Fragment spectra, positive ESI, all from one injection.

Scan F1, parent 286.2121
60.0446	5	C2H6NO+
70.0658	8	C4H8N+
80.0493	5	C5H6N+
84.0445	8	C4H6NO+
84.0809	30	C5H10N+
85.0284	6	C4H5O2+
86.0964	45	C5H12N+
98.0602	7	C5H8NO+
102.0549	27	C4H8NO2+
116.0708	25	C5H10NO2+
128.0706	51	C6H10NO2+
142.1228	27	C8H16NO+
184.0075	6
185.1646	13	C10H21N2O+
199.2534	6
225.1604	43	C12H21N2O2+ loss of C2H7NO
237.1594	7	C13H21N2O2+ loss of CH7NO
246.7461	7
251.1755	31	C14H23N2O2+ loss of H2O + NH3
268.2021	30	C14H26N3O2+ loss of H2O
269.0651	27
286.2115	100	C14H28N3O3+ precursor
Annotation?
Best ion formula, uncertain: C14H28N3O3+. Another ion of the same compound would help confirm this. Confidence 0.50. It comes off at 39 s.

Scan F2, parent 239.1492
59.0496	3
89.0597	100	C4H9O2+
99.0440	9	C5H7O2+
105.0337	4
107.0704	4
133.0859	37	C6H13O3+
163.0751	4
What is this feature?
Ion formula C10H23O6+; adduct and structure open. Class: Organooxygen compounds. Possibly formed in the source. Confidence 1.00. It comes off at 40 s.

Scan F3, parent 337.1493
70.0654	13	C4H8N+
87.0553	16	C3H7N2O+
115.0502	23	C4H7N2O2+
120.0808	100	C8H10N+
127.0502	9	C5H7N2O2+
127.0863	8	C6H11N2O+
166.0863	87	C9H12NO2+
172.0717	9	C6H10N3O3+
177.1023	24	C10H13N2O+
223.1077	45	C11H15N2O3+
290.1110	3
319.1416	3
Identity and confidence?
C15H21N4O5+; most likely C15H20N4O5 as [M+H]+. No structure assigned. Confidence 0.97. It comes off at 51 s.
Candidates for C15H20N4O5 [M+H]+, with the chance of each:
NCC(=O)NCC(=O)NCC(=O)NC(Cc1ccccc1)C(=O)O (in silico), p=22%
not listed, p=78%

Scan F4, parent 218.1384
60.0449	7	C2H6NO+
69.0700	7	C5H9+
70.0655	35	C4H8N+
71.0495	29	C4H7O+
72.0811	7	C4H10N+
84.0811	7	C5H10N+
109.1014	12	C8H13+
112.0759	23	C6H10NO+
116.0706	48	C5H10NO2+
128.9506	21
130.0865	11	C6H12NO2+ loss of C4H8O2
146.9615	7
154.1226	92	C9H16NO+ loss of CH2O2 + H2O
154.9420	7
158.0813	67	C7H12NO3+ loss of C3H8O
172.1333	100	C9H18NO2+ loss of CH2O2
172.9534	37
176.9722	46
190.9637	9
194.9433	32
194.9823	18
200.1280	7	C10H18NO3+ loss of H2O
Identity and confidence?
Ion formula C10H20NO4+; adduct and structure open. Class: Carboxylic acids and derivatives. Confidence 1.00. It comes off at 57 s.

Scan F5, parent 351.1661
56.9511	5
120.0806	100	C8H10N+
129.0657	23	C5H9N2O2+
166.0863	68	C9H12NO2+
177.1026	11	C10H13N2O+
223.1072	34	C11H15N2O3+
299.3676	6
What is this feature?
C16H23N4O5+; most likely C16H22N4O5 as [M+H]+. No structure assigned. Class: Polypeptides. Confidence 0.97. It comes off at 60 s.
Candidates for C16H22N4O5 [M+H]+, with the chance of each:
CC(N)C(=O)NCC(=O)NCC(=O)NC(Cc1ccccc1)C(=O)O (in silico), p=20%
not listed, p=80%

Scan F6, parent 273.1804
51.0686	4
67.9024	4
84.0808	19	C5H10N+
84.9597	15
85.0283	6	C4H5O2+
86.0964	27	C5H12N+
112.1122	30	C7H14N+
114.9643	4
126.0910	8	C7H12NO+
128.1069	18	C7H14NO+
158.9287	4
171.1489	35	C9H19N2O+
176.9377	4
178.1229	9	C11H16NO+ loss of C2H9NO3
195.1494	6	C11H19N2O+ loss of C2H6O3
197.1302	5
204.9329	6
232.9279	27
237.1595	100	C13H21N2O2+ loss of 2 H2O
250.9380	9
255.1698	24	C13H23N2O3+ loss of H2O
Identity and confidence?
C13H25N2O4+; most likely C13H24N2O4 as [M+H]+. No structure assigned. Confidence 0.81. It comes off at 64 s.

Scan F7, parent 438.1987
54.9795	5
70.0653	7	C4H8N+
72.0812	7	C4H10N+
74.0604	10	C3H8NO+
86.0965	9	C5H12N+
87.0553	6	C3H7N2O+
113.0706	11	C5H9N2O+
120.0808	100	C8H10N+
131.0816	12	C5H11N2O2+
141.0660	30	C6H9N2O2+
155.0808	7	C7H11N2O2+
159.0764	11	C6H11N2O3+
166.0861	100	C9H12NO2+
198.0872	12	C8H12N3O3+
223.1087	8	C11H15N2O3+
250.9725	8
256.7869	7
280.1293	12	C13H18N3O4+
378.2606	7
435.0742	8
Which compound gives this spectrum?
C19H28N5O7+; most likely C19H27N5O7 as [M+H]+. No structure assigned. Class: Polypeptides. Confidence 0.97. It comes off at 73 s.
Candidates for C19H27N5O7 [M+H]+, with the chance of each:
CC(O)C(NC(=O)CN)C(=O)NCC(=O)NCC(=O)NC(Cc1ccccc1)C(=O)O (in silico), p=15%
not listed, p=85%

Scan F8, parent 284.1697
73.0286	14	C3H5O2+
89.0597	30	C4H9O2+
89.9498	3
99.0440	100	C5H7O2+
117.0544	16	C5H9O3+
133.0857	12	C6H13O3+
161.0807	11
177.1111	3
249.1319	11
264.1210	3
Which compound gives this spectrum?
C11H26NO7+; most likely C11H22O7 as [M+NH4]+. No structure assigned. Confidence 0.97. It comes off at 76 s.
Candidates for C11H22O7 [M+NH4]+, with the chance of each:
O=C(O)CCOCCOCCOCCOCCO (in silico), p=10%
O=C(CCOCCOCCOCCO)OCCO (in silico), p=5%
not listed, p=85%

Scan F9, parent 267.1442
73.0287	17	C3H5O2+
89.0597	15	C4H9O2+
99.0440	100	C5H7O2+
101.0598	25	C5H9O2+
117.0546	4	C5H9O3+
124.0759	4
133.0856	4	C6H13O3+
Which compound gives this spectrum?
C11H23O7+; most likely C11H22O7 as [M+H]+. No structure assigned. Confidence 0.96. It comes off at 77 s.
Candidates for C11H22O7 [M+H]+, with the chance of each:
O=C(O)CCOCCOCCOCCOCCO (in silico), p=4%
O=C(CCO)OCCOCCOCCOCCO (in silico), p=3%
O=C(CCOCCO)OCCOCCOCCO (in silico), p=3%
not listed, p=90%

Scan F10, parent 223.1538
57.0340	4	C3H5O+
59.0496	64	C3H7O+
60.0449	5
87.0442	4
89.0597	100	C4H9O2+
103.0753	6	C5H11O2+
107.0703	16	C4H11O3+
113.9639	7
120.0806	4
129.1020	5
131.9740	4
137.9645	4
141.9589	6
147.1011	5	C7H15O3+ loss of C3H8O2
155.9745	57
156.9822	21
159.9695	6
174.9926	13
176.9802	5
177.9566	34
199.9966	8
200.9722	46
Which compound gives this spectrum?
C10H23O5+; most likely C10H22O5 as [M+H]+. No structure assigned. Confidence 0.95. It comes off at 96 s.
Candidates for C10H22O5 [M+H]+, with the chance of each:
2-[2-[2-(2-hydroxyethoxy)ethoxy]propoxy]propan-1-ol, CC(CO)OCC(C)OCCOCCO, p=23%
CC(O)COC(C)COCCOCCO (in silico), p=8%
not listed, p=69%

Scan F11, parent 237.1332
55.9349	12
59.0497	3
86.0963	4
87.0441	100	C4H7O2+
90.9768	4
117.0545	7	C5H9O3+
156.9380	4
183.9120	14
203.9382	4
213.9229	42
220.8412	4
231.9311	4
What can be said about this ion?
C10H21O6+; most likely C10H20O6 as [M+H]+. No structure assigned. Confidence 0.98. It comes off at 106 s.
Candidates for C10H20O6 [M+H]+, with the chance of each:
2-[2-[2-(2-hydroxyethoxy)ethoxy]ethoxy]ethyl acetate, CC(=O)OCCOCCOCCOCCO (in silico), p=20%
not listed, p=80%

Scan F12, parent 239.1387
59.0495	30	C3H7O+
84.0809	100	C5H10N+
86.0964	7	C5H12N+
89.0597	21
105.0335	14	C7H5O+
117.0908	5	C6H13O2+
124.0394	28	C6H6NO2+
152.1074	15	C9H14NO+ loss of C3H5NO2
163.0754	8	C10H11O2+ loss of C2H8N2O
179.1185	14	C10H15N2O+ loss of C2H4O2
180.1019	58	C10H14NO2+ loss of C2H5NO
197.1285	74	C10H17N2O2+ loss of C2H2O
221.1286	3
239.1396	78	C12H19N2O3+ precursor
Best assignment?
C12H19N2O3+; most likely C12H18N2O3 as [M+H]+. No structure assigned. Confidence 0.70. It comes off at 121 s.
Candidates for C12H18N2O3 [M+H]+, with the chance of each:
N-(5-acetamidopentyl)furan-2-carboxamide, CC(=O)NCCCCCNC(=O)c1ccco1 (in silico), p=20%
not listed, p=80%

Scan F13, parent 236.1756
55.9349	9
60.0449	5	C2H6NO+
72.0446	10	C3H6NO+
84.9599	6
86.0964	56	C5H12N+
89.0275	4
108.0680	10	C6H8N2+•
109.0763	8	C6H9N2+
121.0759	7	C7H9N2+
128.1069	63	C7H14NO+
155.9742	5
177.1402	6
190.0485	5
203.9389	7
213.9227	40
231.9328	7
236.1761	100	C13H22N3O+ precursor
What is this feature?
C13H22N3O+; most likely C13H21N3O as [M+H]+. No structure assigned. Confidence 0.97. It comes off at 124 s.
Candidates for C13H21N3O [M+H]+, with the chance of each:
CC(=O)NCCCCCNc1ccc(N)cc1 (in silico), p=16%
not listed, p=84%

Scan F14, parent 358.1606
84.0445	14	C4H6NO+
86.0965	100	C5H12N+
88.0393	8	C3H6NO2+
89.0596	8	C4H9O2+
103.0391	5	C4H7O3+
132.1019	56	C6H14NO2+
139.0500	3
181.0609	16	C8H9N2O3+
199.0716	5	C8H11N2O4+
227.0661	7	C9H11N2O5+
247.1283	6	C10H19N2O5+
294.1443	3
Which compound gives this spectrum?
C15H24N3O7+; most likely C15H23N3O7 as [M+H]+. No structure assigned. Confidence 0.91. It comes off at 128 s.
Candidates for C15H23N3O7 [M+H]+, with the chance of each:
CCC(C)C(NC(=O)C(CC(=O)O)NC(=O)C1CCC(=O)N1)C(=O)O (in silico), p=14%
not listed, p=86%

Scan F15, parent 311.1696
59.0496	7	C3H7O+
73.0287	14	C3H5O2+
86.0962	4
87.0442	5	C4H7O2+
89.0597	35	C4H9O2+
99.0440	100	C5H7O2+
101.0597	13	C5H9O2+
103.0388	29	C4H7O3+
103.0754	8	C5H11O2+
117.0549	13	C5H9O3+
133.0860	7	C6H13O3+
162.0691	4
175.2266	3
177.1117	17	C8H17O4+
Annotation?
C13H27O8+; most likely C13H26O8 as [M+H]+. No structure assigned. Confidence 0.83. It comes off at 128 s.
Candidates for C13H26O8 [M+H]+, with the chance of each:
O=C(O)CCOCCOCCOCCOCCOCCO, p=18%
O=C(CCOCCOCCOCCOCCO)OCCO (in silico), p=8%
O=C(CCOCCOCCOCCO)OCCOCCO (in silico), p=3%
not listed, p=71%

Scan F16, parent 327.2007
87.0441	3
89.0597	100	C4H9O2+
99.0440	11	C5H7O2+
133.0858	48	C6H13O3+
177.1121	9	C8H17O4+
327.2008	5	C14H31O8+ precursor
Annotation?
Ion formula C14H31O8+; adduct and structure open. Class: Organooxygen compounds. Confidence 1.00. It comes off at 129 s.

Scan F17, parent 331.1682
69.0702	5	C5H9+
76.0216	14	C2H6NS+
86.0966	4	C5H12N+
93.0698	40	C7H9+
95.0856	22	C7H11+
97.0650	5	C6H9O+
107.0854	39	C8H11+
109.1012	4
116.0163	31	C4H6NOS+
135.1167	100	C10H15+
136.1203	5
144.0113	23	C5H6NO2S+
149.0596	9	C9H9O2+
153.1277	19	C10H17O+
162.0219	78	C5H8NO3S+
179.0485	13
313.1608	3
Which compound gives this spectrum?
Ion formula C15H27N2O4S+; adduct and structure open. Class: Carboxylic acids and derivatives. Confidence 0.95. It comes off at 133 s.

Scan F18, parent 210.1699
56.9653	4
59.0496	43	C3H7O+
59.0523	5
73.0650	58	C4H9O+
89.0598	27	C4H9O2+
99.0447	4	C5H7O2+
103.0755	9	C5H11O2+
105.0336	47
117.0909	100	C6H13O2+ loss of C3H11NO2
131.1068	5	C7H15O2+ loss of C2H9NO2
149.0600	78
165.0930	6
167.0704	6
186.9644	8
193.1433	7	C9H21O4+ loss of NH3
What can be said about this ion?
C9H24NO4+; most likely C9H20O4 as [M+NH4]+. No structure assigned. Class: Organooxygen compounds. Confidence 0.99. It comes off at 134 s.
Candidates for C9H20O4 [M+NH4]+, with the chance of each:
1-[2-(2-ethoxyethoxy)ethoxy]-2-methoxyethane, CCOCCOCCOCCOC, p=11%
not listed, p=89%

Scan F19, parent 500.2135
70.0654	31	C4H8N+
115.0503	5	C4H7N2O2+
120.0809	100	C8H10N+
121.0845	4
127.0859	3
132.0807	6	C9H10N+
136.0757	51	C8H10NO+
155.0815	4
165.0547	20	C9H9O3+
177.1024	14	C10H13N2O+
182.0811	63	C9H12NO3+
193.0968	13	C10H13N2O2+
205.0974	36	C11H13N2O2+
217.0966	4
239.1023	20	C11H15N2O4+
262.1182	13	C13H16N3O3+
279.1344	15	C14H19N2O4+
291.1468	6
296.1234	6	C13H18N3O5+
319.1407	11	C15H19N4O4+
353.1446	4	C15H21N4O6+
Which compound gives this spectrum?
C24H30N5O7+; most likely C24H29N5O7 as [M+H]+. No structure assigned. Confidence 1.00. It comes off at 136 s.
Candidates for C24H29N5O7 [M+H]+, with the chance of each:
NC(Cc1ccccc1)C(=O)NCC(=O)NCC(=O)NCC(=O)NC(Cc1ccc(O)cc1)C(=O)O (in silico), p=24%
not listed, p=76%

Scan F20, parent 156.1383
53.9396	3
56.9652	4
57.0704	8	C4H9+ loss of C5H9NO
58.0656	9	C3H8N+ loss of C6H10O
69.0702	9	C5H9+ loss of C4H9NO
71.0858	5	C5H11+ loss of C4H7NO
72.9372	4
86.0964	22	C5H12N+ loss of C4H6O
97.0647	3	C6H9O+ loss of C3H9N
97.1011	3	C7H13+ loss of C2H5NO
100.0755	5	C5H10NO+ loss of C4H8
111.1168	14	C8H15+ loss of CH3NO
113.9634	4
114.0914	11	C6H12NO+ loss of C3H6
115.9640	5
126.9556	5
131.9743	3
133.9503	3
133.9744	2
144.9660	4
151.9603	3
156.1384	100	C9H18NO+ precursor
Identity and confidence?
C9H18NO+; most likely C9H17NO as [M+H]+. No structure assigned. Confidence 0.94. It comes off at 138 s.

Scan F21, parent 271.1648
69.0338	9	C4H5O+
72.0447	12	C3H6NO+
84.0809	83	C5H10N+
86.0965	75	C5H12N+
126.0913	27	C7H12NO+
127.0388	9	C6H7O3+
128.1069	78	C7H14NO+
136.1120	39	C9H14N+
145.1335	100	C7H17N2O+
148.1122	13	C10H14N+
153.1388	33	C9H17N2+
166.1227	9	C10H16NO+
171.1255	9
176.1064	8	C11H14NO+ loss of C2H9NO3
194.1171	5	C11H16NO2+ loss of C2H7NO2
195.1492	98	C11H19N2O+ loss of C2H4O3
207.1494	9	C12H19N2O+ loss of CH2O2 + H2O
211.1438	19	C11H19N2O2+ loss of C2H4O2
223.1444	38	C12H19N2O2+ loss of CH4O2
225.1600	20	C12H21N2O2+ loss of CH2O2
253.1542	31	C13H21N2O3+ loss of H2O
271.1661	21	C13H23N2O4+ precursor
What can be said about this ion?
C13H23N2O4+; most likely C13H22N2O4 as [M+H]+. No structure assigned. Confidence 0.84. It comes off at 141 s.

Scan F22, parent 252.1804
59.0498	5	C3H7O+
69.0703	6	C5H9+
86.0964	5
87.0443	5	C4H7O2+
89.0597	100	C4H9O2+
103.0390	18	C4H7O3+
128.1068	5
133.0854	31	C6H13O3+
170.0950	5
177.1122	24	C8H17O4+ loss of C3H9NO
219.8769	16
228.9137	5
235.1534	10	C11H23O5+ loss of NH3
Best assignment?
Ion formula C11H26NO5+; adduct and structure open. Confidence 1.00. It comes off at 142 s.

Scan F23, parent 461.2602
70.0655	6	C4H8N+
72.0810	5	C4H10N+
74.0603	18	C3H8NO+
74.1081	4
86.0965	100	C5H12N+
132.1016	4	C6H14NO2+
183.1116	5
198.8933	3
201.1230	25	C9H17N2O3+
215.1397	5	C10H19N2O3+
218.2568	3
229.1188	27	C10H17N2O4+
233.1494	29	C10H21N2O4+
330.1642	7
Annotation?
C20H37N4O8+; most likely C20H36N4O8 as [M+H]+. No structure assigned. Confidence 0.95. It comes off at 147 s.
Candidates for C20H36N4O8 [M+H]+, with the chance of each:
CC(C)CC(NC(=O)C(NC(=O)C(NC(=O)C(N)CCC(=O)O)C(C)C)C(C)O)C(=O)O (in silico), p=8%
CCC(C)C(NC(=O)C(NC(=O)C(NC(=O)C(N)CCC(=O)O)C(C)C)C(C)O)C(=O)O (in silico), p=3%
not listed, p=89%

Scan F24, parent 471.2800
64.0034	4
70.0654	66	C4H8N+
72.0808	4	C4H10N+
86.0964	31	C5H12N+
110.0527	5
138.9518	5
140.0679	11
215.1390	5	C10H19N2O3+
229.1548	100	C11H21N2O3+
Which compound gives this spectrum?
Ion formula C22H39N4O7+; adduct and structure open. Confidence 0.97. It comes off at 165 s.

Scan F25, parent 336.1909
63.0239	5	C5H3+
86.0965	100	C5H12N+
120.0806	25	C8H10N+
166.0861	11	C9H12NO2+
What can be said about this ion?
C17H26N3O4+; most likely C17H25N3O4 as [M+H]+. No structure assigned. Confidence 0.99. It comes off at 167 s.
Candidates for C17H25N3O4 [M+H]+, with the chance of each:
Leu-Gly-Phe, CC(C)CC(N)C(=O)NCC(=O)NC(Cc1ccccc1)C(=O)O, p=24%
Gly-Leu-Phe, CC(C)CC(NC(=O)CN)C(=O)NC(Cc1ccccc1)C(=O)O, p=5%
not listed, p=71%

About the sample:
Species: Homo sapiens
Mass spectrometer: Q Exactive
Sample metadata: material: saliva; time: 12:00 h; extract: 80% methanol
Study: SEED - Saliva Dataset
Accession: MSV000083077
